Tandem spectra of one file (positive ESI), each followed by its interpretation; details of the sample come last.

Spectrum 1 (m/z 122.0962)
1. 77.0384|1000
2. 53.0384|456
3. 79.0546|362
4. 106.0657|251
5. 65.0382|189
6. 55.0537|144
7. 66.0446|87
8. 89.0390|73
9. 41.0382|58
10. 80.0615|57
Ion C8H12N+, likely [M+H]+ of C8H11N; structure open. (p = 0.96). Retention time: 683 s.
Annotated peaks: 41.0382 C3H5+ loss of C5H7N | 53.0384 C4H5+ loss of C4H7N | 55.0537 C4H7+ loss of C4H5N | 65.0382 C5H5+ loss of C3H7N | 77.0384 C6H5+ loss of C2H7N | 79.0546 C6H7+ loss of C2H5N | 106.0657 C7H8N+ loss of CH4
Ranked candidates for C8H11N [M+H]+: 28% 2,4,6-Trimethylpyridine, Cc1cc(C)nc(C)c1 | 6% 2,3,6-trimethylpyridine, Cc1ccc(C)c(C)n1 | 4% 2,3,5-Trimethylpyridine, Cc1cnc(C)c(C)c1 | 62% not listed

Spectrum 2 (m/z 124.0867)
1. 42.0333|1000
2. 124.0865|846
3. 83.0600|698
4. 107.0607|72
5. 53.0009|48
The ion is C6H10N3+. (p = 1.00). Retention time: 677 s.
Annotated peaks: 42.0333 C2H4N+ loss of C4H6N2 | 83.0600 C4H7N2+ loss of C2H3N | 107.0607 C6H7N2+ loss of NH3 | 124.0865 C6H10N3+ (precursor)

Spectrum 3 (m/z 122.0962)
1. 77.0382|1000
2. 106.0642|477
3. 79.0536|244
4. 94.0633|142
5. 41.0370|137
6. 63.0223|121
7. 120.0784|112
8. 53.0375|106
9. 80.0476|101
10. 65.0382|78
Ion C8H12N+, likely [M+H]+ of C8H11N; structure open. Class: Pyridines and derivatives. (p = 0.96). Retention time: 672 s.
Annotated peaks: 53.0375 C4H5+ loss of C4H7N | 63.0223 C5H3+ loss of C3H9N | 65.0382 C5H5+ loss of C3H7N | 77.0382 C6H5+ loss of C2H7N | 79.0536 C6H7+ loss of C2H5N | 106.0642 C7H8N+ loss of CH4
Ranked candidates for C8H11N [M+H]+: 28% 2,4,6-Trimethylpyridine, Cc1cc(C)nc(C)c1 | 6% 2,3,6-trimethylpyridine, Cc1ccc(C)c(C)n1 | 4% 2,3,5-Trimethylpyridine, Cc1cnc(C)c(C)c1 | 62% not listed

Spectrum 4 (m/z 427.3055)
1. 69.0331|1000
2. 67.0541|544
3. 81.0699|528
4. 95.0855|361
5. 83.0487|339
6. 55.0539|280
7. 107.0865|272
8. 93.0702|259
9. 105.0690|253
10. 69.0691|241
The ion is C24H43O6+. (p = 0.93). Retention time: 679 s.
Annotated peaks: 55.0539 C4H7+ | 67.0541 C5H7+ | 69.0331 C4H5O+ | 69.0691 C5H9+ | 81.0699 C6H9+ | 83.0487 C5H7O+ | 93.0702 C7H9+ | 95.0855 C7H11+ | 105.0690 C8H9+
Ranked candidates for C24H42O6 [M+H]+: 13% CCCCCC=CCC=CCCCCCCCC(=O)OCC(O)C1OCC(O)C1O | 4% CCCCCC=CCC=CCCCCCCCC(=O)OC(CO)C1OCC(O)C1O | 83% not listed

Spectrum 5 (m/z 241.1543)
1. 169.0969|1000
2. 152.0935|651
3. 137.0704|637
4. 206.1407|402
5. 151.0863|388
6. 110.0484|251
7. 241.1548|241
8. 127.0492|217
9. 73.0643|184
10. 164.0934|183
Ion C12H21N2O3+, likely [M+H]+ of C12H20N2O3; structure open. (p = 0.94). Retention time: 691 s.
Annotated peaks: 73.0643 C4H9O+ loss of C8H12N2O2 | 127.0492 C5H7N2O2+ loss of C7H14O | 137.0704 C7H9N2O+ loss of C5H12O2 | 151.0863 C8H11N2O+ loss of C4H10O2 | 152.0935 C8H12N2O+• | 164.0934 C9H12N2O+• | 169.0969 C8H13N2O2+ loss of C4H8O | 206.1407 C12H18N2O+• | 241.1548 C12H21N2O3+ (precursor)
Ranked candidates for C12H20N2O3 [M+H]+: 19% Neohydroxyaspergillic Acid, CC(C)Cc1ncc(C(O)C(C)C)n(O)c1=O | 16% CCC(C)(O)c1cnc(CC(C)C)c(=O)n1O | 65% not listed

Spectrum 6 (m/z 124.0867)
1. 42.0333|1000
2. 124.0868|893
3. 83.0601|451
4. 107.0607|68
The ion is C6H10N3+. (p = 1.00). Retention time: 681 s.
Annotated peaks: 42.0333 C2H4N+ loss of C4H6N2 | 83.0601 C4H7N2+ loss of C2H3N | 107.0607 C6H7N2+ loss of NH3 | 124.0868 C6H10N3+ (precursor)

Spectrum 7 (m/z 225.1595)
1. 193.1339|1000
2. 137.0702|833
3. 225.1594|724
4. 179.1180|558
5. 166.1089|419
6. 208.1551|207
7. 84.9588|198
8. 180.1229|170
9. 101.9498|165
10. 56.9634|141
The ion is C12H21N2O2+. (p = 1.00). Retention time: 687 s.
Annotated peaks: 137.0702 C7H9N2O+ loss of C5H12O | 166.1089 C9H14N2O+• | 179.1180 C10H15N2O+ loss of C2H6O | 193.1339 C11H17N2O+ loss of CH4O | 225.1594 C12H21N2O2+ (precursor)

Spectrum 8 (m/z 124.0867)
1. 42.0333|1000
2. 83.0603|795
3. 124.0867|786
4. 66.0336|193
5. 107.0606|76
The ion is C6H10N3+. (p = 1.00). Retention time: 671 s.
Annotated peaks: 42.0333 C2H4N+ loss of C4H6N2 | 66.0336 C4H4N+ loss of C2H6N2 | 83.0603 C4H7N2+ loss of C2H3N | 107.0606 C6H7N2+ loss of NH3 | 124.0867 C6H10N3+ (precursor)

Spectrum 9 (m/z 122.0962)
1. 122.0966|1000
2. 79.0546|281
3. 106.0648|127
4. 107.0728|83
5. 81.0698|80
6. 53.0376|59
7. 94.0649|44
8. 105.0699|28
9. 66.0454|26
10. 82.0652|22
The ion is C8H12N+. Class: Pyridines and derivatives. (p = 1.00). Retention time: 693 s.
Annotated peaks: 53.0376 C4H5+ loss of C4H7N | 79.0546 C6H7+ loss of C2H5N | 81.0698 C6H9+ loss of C2H3N | 82.0652 C5H8N+ loss of C3H4 | 94.0649 C6H8N+ loss of C2H4 | 105.0699 C8H9+ loss of NH3 | 106.0648 C7H8N+ loss of CH4 | 107.0728 C7H9N+• | 122.0966 C8H12N+ (precursor)

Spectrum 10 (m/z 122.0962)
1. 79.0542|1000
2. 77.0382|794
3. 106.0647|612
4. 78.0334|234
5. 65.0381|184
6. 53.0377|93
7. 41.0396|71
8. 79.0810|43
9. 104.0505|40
Ion C8H12N+, likely [M+H]+ of C8H11N; structure open. (p = 0.97). Retention time: 681 s.
Annotated peaks: 53.0377 C4H5+ loss of C4H7N | 65.0381 C5H5+ loss of C3H7N | 77.0382 C6H5+ loss of C2H7N | 78.0334 C5H4N+ loss of C3H8 | 79.0542 C6H7+ loss of C2H5N | 106.0647 C7H8N+ loss of CH4
Ranked candidates for C8H11N [M+H]+: 28% 2,4,6-Trimethylpyridine, Cc1cc(C)nc(C)c1 | 6% 2,3,6-trimethylpyridine, Cc1ccc(C)c(C)n1 | 4% 2,3,5-Trimethylpyridine, Cc1cnc(C)c(C)c1 | 62% not listed

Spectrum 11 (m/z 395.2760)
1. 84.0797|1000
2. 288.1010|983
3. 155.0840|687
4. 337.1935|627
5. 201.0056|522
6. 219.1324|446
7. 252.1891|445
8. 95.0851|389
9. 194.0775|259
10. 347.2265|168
Unassigned. Retention time: 692 s.

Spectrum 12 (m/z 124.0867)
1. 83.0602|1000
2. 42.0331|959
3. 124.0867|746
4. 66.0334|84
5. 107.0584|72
The ion is C6H10N3+. (p = 1.00). Retention time: 685 s.
Annotated peaks: 42.0331 C2H4N+ loss of C4H6N2 | 66.0334 C4H4N+ loss of C2H6N2 | 83.0602 C4H7N2+ loss of C2H3N | 124.0867 C6H10N3+ (precursor)

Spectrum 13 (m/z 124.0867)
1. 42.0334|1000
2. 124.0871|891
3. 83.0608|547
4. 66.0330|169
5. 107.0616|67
The ion is C6H10N3+. (p = 1.00). Retention time: 678 s.
Annotated peaks: 42.0334 C2H4N+ loss of C4H6N2 | 66.0330 C4H4N+ loss of C2H6N2 | 83.0608 C4H7N2+ loss of C2H3N | 124.0871 C6H10N3+ (precursor)

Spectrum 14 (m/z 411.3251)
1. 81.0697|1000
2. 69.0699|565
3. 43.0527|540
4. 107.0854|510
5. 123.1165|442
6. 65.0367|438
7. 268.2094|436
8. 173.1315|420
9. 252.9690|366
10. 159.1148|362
The ion is C28H43O2+. (p = 0.97). Retention time: 684 s.
Annotated peaks: 69.0699 C5H9+ | 81.0697 C6H9+ | 107.0854 C8H11+ | 123.1165 C9H15+ | 173.1315 C13H17+

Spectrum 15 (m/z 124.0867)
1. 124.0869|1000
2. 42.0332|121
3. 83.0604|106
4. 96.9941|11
The ion is C6H10N3+. (p = 0.98). Retention time: 686 s.
Annotated peaks: 42.0332 C2H4N+ loss of C4H6N2 | 83.0604 C4H7N2+ loss of C2H3N | 124.0869 C6H10N3+ (precursor)

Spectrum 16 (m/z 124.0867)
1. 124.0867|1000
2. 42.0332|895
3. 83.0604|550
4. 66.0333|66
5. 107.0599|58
The ion is C6H10N3+. (p = 1.00). Retention time: 681 s.
Annotated peaks: 42.0332 C2H4N+ loss of C4H6N2 | 66.0333 C4H4N+ loss of C2H6N2 | 83.0604 C4H7N2+ loss of C2H3N | 107.0599 C6H7N2+ loss of NH3 | 124.0867 C6H10N3+ (precursor)

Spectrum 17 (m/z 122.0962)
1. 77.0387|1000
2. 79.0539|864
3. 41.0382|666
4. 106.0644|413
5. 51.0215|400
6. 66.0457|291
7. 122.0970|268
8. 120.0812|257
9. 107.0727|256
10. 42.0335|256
Ion C8H12N+, likely [M+H]+ of C8H11N; structure open. (p = 0.97). Retention time: 674 s.
Annotated peaks: 41.0382 C3H5+ loss of C5H7N | 42.0335 C2H4N+ loss of C6H8 | 77.0387 C6H5+ loss of C2H7N | 79.0539 C6H7+ loss of C2H5N | 106.0644 C7H8N+ loss of CH4 | 107.0727 C7H9N+• | 122.0970 C8H12N+ (precursor)
Ranked candidates for C8H11N [M+H]+: 28% 2,4,6-Trimethylpyridine, Cc1cc(C)nc(C)c1 | 6% 2,3,6-trimethylpyridine, Cc1ccc(C)c(C)n1 | 4% 2,3,5-Trimethylpyridine, Cc1cnc(C)c(C)c1 | 62% not listed

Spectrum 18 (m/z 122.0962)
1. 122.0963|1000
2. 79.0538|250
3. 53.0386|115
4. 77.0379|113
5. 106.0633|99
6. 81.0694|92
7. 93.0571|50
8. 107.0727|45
The ion is C8H12N+. (p = 1.00). Retention time: 675 s.
Annotated peaks: 53.0386 C4H5+ loss of C4H7N | 77.0379 C6H5+ loss of C2H7N | 79.0538 C6H7+ loss of C2H5N | 81.0694 C6H9+ loss of C2H3N | 93.0571 C6H7N+• | 107.0727 C7H9N+• | 122.0963 C8H12N+ (precursor)

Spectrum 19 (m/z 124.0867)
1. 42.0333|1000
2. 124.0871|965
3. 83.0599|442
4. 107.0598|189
The ion is C6H10N3+. (p = 1.00). Retention time: 688 s.
Annotated peaks: 42.0333 C2H4N+ loss of C4H6N2 | 83.0599 C4H7N2+ loss of C2H3N | 107.0598 C6H7N2+ loss of NH3 | 124.0871 C6H10N3+ (precursor)

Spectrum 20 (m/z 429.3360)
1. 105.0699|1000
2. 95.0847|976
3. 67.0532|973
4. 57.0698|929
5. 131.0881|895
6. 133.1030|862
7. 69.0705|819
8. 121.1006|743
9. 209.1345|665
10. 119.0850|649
The ion is C28H45O3+. (p = 1.00). Retention time: 678 s.
Annotated peaks: 57.0698 C4H9+ | 67.0532 C5H7+ | 69.0705 C5H9+ | 95.0847 C7H11+ | 105.0699 C8H9+ | 119.0850 C9H11+ | 121.1006 C9H13+

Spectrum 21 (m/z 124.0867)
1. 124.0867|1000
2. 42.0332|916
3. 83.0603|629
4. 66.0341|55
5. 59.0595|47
The ion is C6H10N3+. (p = 0.98). Retention time: 674 s.
Annotated peaks: 42.0332 C2H4N+ loss of C4H6N2 | 59.0595 C2H7N2+ loss of C4H3N | 66.0341 C4H4N+ loss of C2H6N2 | 83.0603 C4H7N2+ loss of C2H3N | 124.0867 C6H10N3+ (precursor)

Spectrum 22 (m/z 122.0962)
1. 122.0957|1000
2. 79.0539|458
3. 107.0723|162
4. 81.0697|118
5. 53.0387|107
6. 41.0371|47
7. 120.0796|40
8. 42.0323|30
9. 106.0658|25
Ion C8H12N+, likely [M+H]+ of C8H11N; structure open. Class: Pyridines and derivatives. (p = 0.98). Retention time: 674 s.
Annotated peaks: 53.0387 C4H5+ loss of C4H7N | 79.0539 C6H7+ loss of C2H5N | 81.0697 C6H9+ loss of C2H3N | 106.0658 C7H8N+ loss of CH4 | 107.0723 C7H9N+• | 122.0957 C8H12N+ (precursor)
Ranked candidates for C8H11N [M+H]+: 48% 2,4,6-Trimethylpyridine, Cc1cc(C)nc(C)c1 | 6% 2,3,6-trimethylpyridine, Cc1ccc(C)c(C)n1 | 46% not listed

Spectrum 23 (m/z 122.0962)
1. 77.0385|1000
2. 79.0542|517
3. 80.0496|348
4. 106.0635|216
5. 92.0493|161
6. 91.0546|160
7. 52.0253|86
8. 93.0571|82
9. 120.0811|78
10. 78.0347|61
Ion C8H12N+, likely [M+H]+ of C8H11N; structure open. (p = 0.95). Retention time: 693 s.
Annotated peaks: 77.0385 C6H5+ loss of C2H7N | 79.0542 C6H7+ loss of C2H5N | 80.0496 C5H6N+ loss of C3H6 | 91.0546 C7H7+ loss of CH5N | 92.0493 C6H6N+ loss of C2H6
Ranked candidates for C8H11N [M+H]+: 16% 2,4,6-Trimethylpyridine, Cc1cc(C)nc(C)c1 | 9% 2,3,5-Trimethylpyridine, Cc1cnc(C)c(C)c1 | 9% 2,3,6-trimethylpyridine, Cc1ccc(C)c(C)n1 | 3% 2,4,5-trimethylpyridine, Cc1cc(C)c(C)cn1 | 63% not listed

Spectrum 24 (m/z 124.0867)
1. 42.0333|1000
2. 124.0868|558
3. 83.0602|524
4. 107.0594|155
The ion is C6H10N3+. (p = 1.00). Retention time: 683 s.
Annotated peaks: 42.0333 C2H4N+ loss of C4H6N2 | 83.0602 C4H7N2+ loss of C2H3N | 107.0594 C6H7N2+ loss of NH3 | 124.0868 C6H10N3+ (precursor)

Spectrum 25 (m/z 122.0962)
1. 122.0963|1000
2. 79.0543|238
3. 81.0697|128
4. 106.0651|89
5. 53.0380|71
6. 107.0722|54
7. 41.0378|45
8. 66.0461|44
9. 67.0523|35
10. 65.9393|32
The ion is C8H12N+. (p = 1.00). Retention time: 689 s.
Annotated peaks: 41.0378 C3H5+ loss of C5H7N | 53.0380 C4H5+ loss of C4H7N | 79.0543 C6H7+ loss of C2H5N | 81.0697 C6H9+ loss of C2H3N | 106.0651 C7H8N+ loss of CH4 | 107.0722 C7H9N+• | 122.0963 C8H12N+ (precursor)

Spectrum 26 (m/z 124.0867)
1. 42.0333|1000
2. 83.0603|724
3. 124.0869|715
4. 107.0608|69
The ion is C6H10N3+. (p = 1.00). Retention time: 686 s.
Annotated peaks: 42.0333 C2H4N+ loss of C4H6N2 | 83.0603 C4H7N2+ loss of C2H3N | 107.0608 C6H7N2+ loss of NH3 | 124.0869 C6H10N3+ (precursor)

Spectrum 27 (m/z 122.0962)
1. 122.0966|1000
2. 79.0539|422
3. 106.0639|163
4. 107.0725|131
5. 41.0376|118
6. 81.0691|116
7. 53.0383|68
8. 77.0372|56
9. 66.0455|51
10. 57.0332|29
Ion C8H12N+, likely [M+H]+ of C8H11N; structure open. Class: Pyridines and derivatives. (p = 0.98). Retention time: 685 s.
Annotated peaks: 41.0376 C3H5+ loss of C5H7N | 53.0383 C4H5+ loss of C4H7N | 79.0539 C6H7+ loss of C2H5N | 81.0691 C6H9+ loss of C2H3N | 107.0725 C7H9N+• | 122.0966 C8H12N+ (precursor)
Ranked candidates for C8H11N [M+H]+: 48% 2,4,6-Trimethylpyridine, Cc1cc(C)nc(C)c1 | 6% 2,3,6-trimethylpyridine, Cc1ccc(C)c(C)n1 | 46% not listed

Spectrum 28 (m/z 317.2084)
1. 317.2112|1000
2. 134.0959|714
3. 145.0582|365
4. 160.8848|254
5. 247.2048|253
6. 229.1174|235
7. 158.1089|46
Not annotated. Retention time: 672 s.

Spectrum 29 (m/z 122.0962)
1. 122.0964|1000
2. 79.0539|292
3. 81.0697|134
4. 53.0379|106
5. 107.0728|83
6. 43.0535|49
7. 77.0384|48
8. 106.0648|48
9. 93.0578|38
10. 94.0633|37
The ion is C8H12N+. (p = 1.00). Retention time: 686 s.
Annotated peaks: 43.0535 C3H7+ loss of C5H5N | 53.0379 C4H5+ loss of C4H7N | 77.0384 C6H5+ loss of C2H7N | 79.0539 C6H7+ loss of C2H5N | 81.0697 C6H9+ loss of C2H3N | 93.0578 C6H7N+• | 106.0648 C7H8N+ loss of CH4 | 107.0728 C7H9N+• | 122.0964 C8H12N+ (precursor)

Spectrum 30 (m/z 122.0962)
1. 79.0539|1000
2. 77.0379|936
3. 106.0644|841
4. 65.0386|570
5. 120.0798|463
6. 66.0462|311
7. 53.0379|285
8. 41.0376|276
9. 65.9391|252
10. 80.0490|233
Ion C8H12N+, likely [M+H]+ of C8H11N; structure open. (p = 0.96). Retention time: 685 s.
Annotated peaks: 41.0376 C3H5+ loss of C5H7N | 53.0379 C4H5+ loss of C4H7N | 65.0386 C5H5+ loss of C3H7N | 77.0379 C6H5+ loss of C2H7N | 79.0539 C6H7+ loss of C2H5N | 80.0490 C5H6N+ loss of C3H6 | 106.0644 C7H8N+ loss of CH4
Ranked candidates for C8H11N [M+H]+: 28% 2,4,6-Trimethylpyridine, Cc1cc(C)nc(C)c1 | 6% 2,3,6-trimethylpyridine, Cc1ccc(C)c(C)n1 | 4% 2,3,5-Trimethylpyridine, Cc1cnc(C)c(C)c1 | 62% not listed

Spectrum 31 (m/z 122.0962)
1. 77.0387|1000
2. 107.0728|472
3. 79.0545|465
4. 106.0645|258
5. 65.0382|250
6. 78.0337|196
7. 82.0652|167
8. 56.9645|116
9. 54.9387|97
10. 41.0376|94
Ion C8H12N+, likely [M+H]+ of C8H11N; structure open. Class: Pyridines and derivatives. (p = 0.96). Retention time: 686 s.
Annotated peaks: 41.0376 C3H5+ loss of C5H7N | 65.0382 C5H5+ loss of C3H7N | 77.0387 C6H5+ loss of C2H7N | 78.0337 C5H4N+ loss of C3H8 | 79.0545 C6H7+ loss of C2H5N | 82.0652 C5H8N+ loss of C3H4 | 106.0645 C7H8N+ loss of CH4 | 107.0728 C7H9N+•
Ranked candidates for C8H11N [M+H]+: 16% 2,4,6-Trimethylpyridine, Cc1cc(C)nc(C)c1 | 9% 2,3,5-Trimethylpyridine, Cc1cnc(C)c(C)c1 | 9% 2,3,6-trimethylpyridine, Cc1ccc(C)c(C)n1 | 3% 2,4,5-trimethylpyridine, Cc1cc(C)c(C)cn1 | 63% not listed

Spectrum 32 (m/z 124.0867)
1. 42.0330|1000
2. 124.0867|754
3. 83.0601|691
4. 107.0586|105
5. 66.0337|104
The ion is C6H10N3+. (p = 1.00). Retention time: 673 s.
Annotated peaks: 42.0330 C2H4N+ loss of C4H6N2 | 66.0337 C4H4N+ loss of C2H6N2 | 83.0601 C4H7N2+ loss of C2H3N | 124.0867 C6H10N3+ (precursor)

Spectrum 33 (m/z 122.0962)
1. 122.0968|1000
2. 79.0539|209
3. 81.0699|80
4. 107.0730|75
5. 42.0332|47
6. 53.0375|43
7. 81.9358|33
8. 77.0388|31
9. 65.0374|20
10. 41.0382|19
The ion is C8H12N+. (p = 1.00). Retention time: 683 s.
Annotated peaks: 41.0382 C3H5+ loss of C5H7N | 42.0332 C2H4N+ loss of C6H8 | 77.0388 C6H5+ loss of C2H7N | 79.0539 C6H7+ loss of C2H5N | 81.0699 C6H9+ loss of C2H3N | 107.0730 C7H9N+• | 122.0968 C8H12N+ (precursor)

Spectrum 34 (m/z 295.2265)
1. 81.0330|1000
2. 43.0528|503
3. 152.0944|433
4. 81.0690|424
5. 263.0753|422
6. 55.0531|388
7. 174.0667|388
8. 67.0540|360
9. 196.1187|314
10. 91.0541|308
The ion is C18H31O3+. (p = 0.96). Retention time: 673 s.
Annotated peaks: 55.0531 C4H7+ | 67.0540 C5H7+ | 81.0330 C5H5O+ | 81.0690 C6H9+ | 91.0541 C7H7+

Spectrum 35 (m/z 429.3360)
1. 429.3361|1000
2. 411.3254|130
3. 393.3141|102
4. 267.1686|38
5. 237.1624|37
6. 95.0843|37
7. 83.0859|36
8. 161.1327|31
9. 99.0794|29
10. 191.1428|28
The ion is C28H45O3+. (p = 0.99). Retention time: 677 s.
Annotated peaks: 83.0859 C6H11+ | 99.0794 C6H11O+ | 161.1327 C12H17+ | 191.1428 C13H19O+ | 393.3141 C28H41O+ loss of 2 H2O | 411.3254 C28H43O2+ loss of H2O | 429.3361 C28H45O3+ (precursor)

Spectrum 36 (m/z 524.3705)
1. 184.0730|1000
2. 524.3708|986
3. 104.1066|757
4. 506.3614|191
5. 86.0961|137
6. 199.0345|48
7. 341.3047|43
LPC 18:0, C26H54NO7P, [M+H]+; lysophosphatidylcholine by its class-specific fragments. Branching and the place of the chain on the backbone are not determined. Retention time: 694 s.
Annotated peaks: 86.0961 C5H12N+ | 104.1066 C5H14NO+ | 184.0730 C5H15NO4P+ | 341.3047 C21H41O3+ loss of C5H14NO4P | 506.3614 C26H53NO6P+ loss of H2O | 524.3708 C26H55NO7P+ (precursor)

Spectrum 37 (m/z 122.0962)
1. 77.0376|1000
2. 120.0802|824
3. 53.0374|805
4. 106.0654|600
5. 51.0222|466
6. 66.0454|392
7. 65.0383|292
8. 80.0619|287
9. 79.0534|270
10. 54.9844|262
The ion is C8H12N+. Class: Pyridines and derivatives. (p = 1.00). Retention time: 691 s.
Annotated peaks: 51.0222 C4H3+ loss of C4H9N | 65.0383 C5H5+ loss of C3H7N | 77.0376 C6H5+ loss of C2H7N | 79.0534 C6H7+ loss of C2H5N | 106.0654 C7H8N+ loss of CH4

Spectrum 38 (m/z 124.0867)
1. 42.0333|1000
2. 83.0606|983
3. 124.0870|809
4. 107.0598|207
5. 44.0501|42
The ion is C6H10N3+. (p = 1.00). Retention time: 693 s.
Annotated peaks: 42.0333 C2H4N+ loss of C4H6N2 | 44.0501 C2H6N+ loss of C4H4N2 | 83.0606 C4H7N2+ loss of C2H3N | 107.0598 C6H7N2+ loss of NH3 | 124.0870 C6H10N3+ (precursor)

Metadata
Source: Aspergillus section Flavi
Acquired on: Agilent Quadrupole Time-of-Flight LC/MS
Study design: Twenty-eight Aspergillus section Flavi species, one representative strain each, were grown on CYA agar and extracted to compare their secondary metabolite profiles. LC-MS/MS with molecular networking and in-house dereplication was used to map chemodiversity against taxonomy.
Run details: time: 7 days; medium: Czapek yeast agar (CYA); extract: isopropanol:ethyl acetate (1:3) with 1% formic acid; material: agar culture plugs
Dataset: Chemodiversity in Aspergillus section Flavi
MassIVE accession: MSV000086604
